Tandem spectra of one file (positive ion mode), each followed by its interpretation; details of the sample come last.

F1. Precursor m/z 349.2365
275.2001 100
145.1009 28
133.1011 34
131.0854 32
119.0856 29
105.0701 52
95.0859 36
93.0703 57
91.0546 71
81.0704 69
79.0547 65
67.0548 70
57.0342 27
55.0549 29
Ion formula C21H33O4+; adduct and structure open. (p = 1.00). RT 10.0 min.
Peak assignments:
- 55.0549 C4H7+
- 57.0342 C3H5O+
- 67.0548 C5H7+
- 79.0547 C6H7+
- 81.0704 C6H9+
- 91.0546 C7H7+
- 93.0703 C7H9+
- 95.0859 C7H11+
- 105.0701 C8H9+
- 119.0856 C9H11+
- 131.0854 C10H11+
- 133.1011 C10H13+
- 145.1009 C11H13+
- 275.2001 C18H27O2+ loss of C3H6O2
Chance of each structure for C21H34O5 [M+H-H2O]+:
- CCC=CCC1C(=O)C=CC1CCCCCCCC(=O)OCC(O)CO (21%)
- something else (79%)

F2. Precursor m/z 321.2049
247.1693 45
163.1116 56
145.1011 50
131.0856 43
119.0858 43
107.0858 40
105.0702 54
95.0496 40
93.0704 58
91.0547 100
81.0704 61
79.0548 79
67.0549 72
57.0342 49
Ion formula C19H29O4+; adduct and structure open. (p = 1.00). RT 9.7 min.
Peak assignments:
- 57.0342 C3H5O+
- 67.0549 C5H7+
- 79.0548 C6H7+
- 81.0704 C6H9+
- 91.0547 C7H7+
- 93.0704 C7H9+
- 95.0496 C6H7O+
- 105.0702 C8H9+
- 107.0858 C8H11+
- 119.0858 C9H11+
- 131.0856 C10H11+
- 145.1011 C11H13+
- 163.1116 C11H15O+
- 247.1693 C16H23O2+ loss of C3H6O2

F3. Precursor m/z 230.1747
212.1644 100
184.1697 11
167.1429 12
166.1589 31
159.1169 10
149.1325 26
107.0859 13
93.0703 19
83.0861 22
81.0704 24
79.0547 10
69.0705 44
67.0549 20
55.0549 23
Likely formula C12H23NO3 ([M+H]+, ion C12H24NO3+). (p = 0.95). RT 9.7 min.
Peak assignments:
- 55.0549 C4H7+
- 67.0549 C5H7+
- 69.0705 C5H9+
- 79.0547 C6H7+
- 81.0704 C6H9+
- 83.0861 C6H11+
- 93.0703 C7H9+
- 107.0859 C8H11+
- 149.1325 C11H17+ loss of CH7NO3
- 159.1169 C12H15+ loss of H9NO3
- 166.1589 C11H20N+ loss of CH2O2 + H2O
- 167.1429 C11H19O+ loss of CH5NO2
- 184.1697 C11H22NO+ loss of CH2O2
- 212.1644 C12H22NO2+ loss of H2O

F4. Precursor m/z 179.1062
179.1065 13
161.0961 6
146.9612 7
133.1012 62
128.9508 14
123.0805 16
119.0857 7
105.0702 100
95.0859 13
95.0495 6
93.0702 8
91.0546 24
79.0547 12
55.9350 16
Ion formula C11H15O2+; adduct and structure open. (p = 0.99). RT 9.4 min.
Peak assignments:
- 79.0547 C6H7+
- 91.0546 C7H7+ loss of C4H8O2
- 93.0702 C7H9+ loss of C4H6O2
- 95.0495 C6H7O+ loss of C5H8O
- 95.0859 C7H11+ loss of C4H4O2
- 105.0702 C8H9+ loss of C3H6O2
- 119.0857 C9H11+ loss of C2H4O2
- 123.0805 C8H11O+ loss of C3H4O
- 133.1012 C10H13+ loss of CH2O2
- 161.0961 C11H13O+ loss of H2O
- 179.1065 precursor

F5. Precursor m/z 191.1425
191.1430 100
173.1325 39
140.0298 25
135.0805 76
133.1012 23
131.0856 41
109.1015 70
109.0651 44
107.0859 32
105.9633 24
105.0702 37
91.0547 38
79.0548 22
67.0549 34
Ion formula C13H19O+; adduct and structure open. (p = 1.00). RT 10.0 min.
Peak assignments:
- 67.0549 C5H7+
- 79.0548 C6H7+
- 91.0547 C7H7+
- 105.0702 C8H9+ loss of C5H10O
- 107.0859 C8H11+ loss of C5H8O
- 109.0651 C7H9O+ loss of C6H10
- 109.1015 C8H13+ loss of C5H6O
- 131.0856 C10H11+ loss of C3H8O
- 133.1012 C10H13+ loss of C3H6O
- 135.0805 C9H11O+ loss of C4H8
- 173.1325 C13H17+ loss of H2O
- 191.1430 precursor

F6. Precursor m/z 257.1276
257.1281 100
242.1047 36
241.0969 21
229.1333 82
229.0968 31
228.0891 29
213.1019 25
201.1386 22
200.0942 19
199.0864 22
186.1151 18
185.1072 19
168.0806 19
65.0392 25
Ion formula C15H17N2O2+; adduct and structure open. (p = 0.92). RT 9.5 min.
Peak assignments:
- 65.0392 C5H5+
- 168.0806 C12H10N+ loss of C3H7NO2
- 185.1072 C12H13N2+ loss of C3H4O2
- 186.1151 C12H14N2+•
- 199.0864 C12H11N2O+ loss of C3H6O
- 200.0942 C12H12N2O+•
- 201.1386 C13H17N2+ loss of C2O2
- 213.1019 C13H13N2O+ loss of C2H4O
- 228.0891 C13H12N2O2+•
- 229.0968 C13H13N2O2+ loss of C2H4
- 229.1333 C14H17N2O+ loss of CO
- 241.0969 C14H13N2O2+ loss of CH4
- 242.1047 C14H14N2O2+•
- 257.1281 precursor

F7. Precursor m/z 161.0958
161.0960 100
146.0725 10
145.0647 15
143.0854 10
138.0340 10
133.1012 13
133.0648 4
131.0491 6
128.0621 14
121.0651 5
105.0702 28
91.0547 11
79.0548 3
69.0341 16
Ion formula C11H13O+; adduct and structure open. (p = 1.00). RT 9.4 min.
Peak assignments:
- 69.0341 C4H5O+ loss of C7H8
- 79.0548 C6H7+ loss of C5H6O
- 91.0547 C7H7+ loss of C4H6O
- 105.0702 C8H9+ loss of C3H4O
- 121.0651 C8H9O+ loss of C3H4
- 128.0621 C10H8+•
- 131.0491 C9H7O+ loss of C2H6
- 133.0648 C9H9O+ loss of C2H4
- 133.1012 C10H13+ loss of CO
- 143.0854 C11H11+ loss of H2O
- 145.0647 C10H9O+ loss of CH4
- 146.0725 C10H10O+•
- 161.0960 precursor

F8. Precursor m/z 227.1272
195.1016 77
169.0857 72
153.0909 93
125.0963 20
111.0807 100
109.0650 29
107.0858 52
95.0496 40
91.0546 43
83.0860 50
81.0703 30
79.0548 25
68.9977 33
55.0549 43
Likely formula C12H18O4 ([M+H]+, ion C12H19O4+). (p = 0.92). RT 9.7 min.
Peak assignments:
- 55.0549 C4H7+
- 68.9977 C3HO2+
- 79.0548 C6H7+
- 81.0703 C6H9+
- 83.0860 C6H11+
- 91.0546 C7H7+
- 95.0496 C6H7O+
- 107.0858 C8H11+
- 109.0650 C7H9O+
- 111.0807 C7H11O+
- 125.0963 C8H13O+
- 153.0909 C9H13O2+ loss of C3H6O2
- 169.0857 C9H13O3+ loss of C3H6O
- 195.1016 C11H15O3+ loss of CH4O

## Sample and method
Sample origin: Arabidopsis thaliana
Mass spectrometer: Q Exactive
Study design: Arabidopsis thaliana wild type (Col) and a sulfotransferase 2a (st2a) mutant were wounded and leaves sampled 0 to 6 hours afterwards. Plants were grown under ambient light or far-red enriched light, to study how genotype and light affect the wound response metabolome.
Sample: time: 6 h after wounding; method: C18 reverse phase, positive ESI, Q Exactive; extract: methanol-water (1:1); genotype: sulfotransferase 2a mutant; material: leaves; treatment: wounding; setting: ambient light
Data set: Athaliana WT mutant 0-6h positive mode
